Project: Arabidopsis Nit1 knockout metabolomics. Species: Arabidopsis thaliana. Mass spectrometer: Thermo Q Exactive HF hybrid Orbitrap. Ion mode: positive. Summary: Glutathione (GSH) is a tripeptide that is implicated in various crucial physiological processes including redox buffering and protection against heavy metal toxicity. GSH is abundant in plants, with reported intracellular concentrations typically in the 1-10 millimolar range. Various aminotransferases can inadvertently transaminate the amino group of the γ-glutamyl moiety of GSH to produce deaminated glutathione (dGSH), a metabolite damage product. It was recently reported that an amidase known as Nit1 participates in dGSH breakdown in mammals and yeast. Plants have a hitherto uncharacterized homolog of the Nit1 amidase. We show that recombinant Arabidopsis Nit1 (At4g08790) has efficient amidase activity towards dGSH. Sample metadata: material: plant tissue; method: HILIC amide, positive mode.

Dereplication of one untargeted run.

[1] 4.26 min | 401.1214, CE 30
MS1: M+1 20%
strong (>30%): 401.121 [C16H26KO9+ (precursor)]
medium (5-30%): 153.091 [C9H13O2+] 239.069 [C10H16KO4+]
weak (<5%): 69.090 112.115 135.081 [C9H11O+] 139.112 [C9H15O+] 313.737
What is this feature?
Ion C16H26KO9+, likely [M+K]+ of C16H26O9; structure open. This ion alone may not settle the call. Estimated probability 0.92.

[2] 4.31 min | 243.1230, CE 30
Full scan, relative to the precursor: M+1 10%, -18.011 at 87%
strong (>30%): 119.086 [C9H11+] 147.081 [C10H11O+] 161.096 [C11H13O+] 179.107 [C11H15O2+] 189.091 [C12H13O2+]
medium (5-30%): 111.044 [C6H7O2+] 133.101 [C10H13+] 165.091 [C10H13O2+] 207.102 [C12H15O3+] 225.112 [C12H17O4+]
What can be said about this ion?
Ion C12H19O5+, likely [M+H]+ of C12H18O5; structure open. Estimated probability 0.87.

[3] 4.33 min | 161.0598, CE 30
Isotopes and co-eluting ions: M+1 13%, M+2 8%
strong (>30%): 105.070 [C8H9+] 133.065 [C9H9O+] 161.060 [C10H9O2+ (precursor)]
medium (5-30%): 79.054 [C6H7+] 103.054 [C8H7+] 115.054 [C9H7+] 118.041 143.061
weak (<5%): 55.018 [C3H3O+] 91.054 [C7H7+]
Identity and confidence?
The ion is C10H9O2+. Estimated probability 1.00.
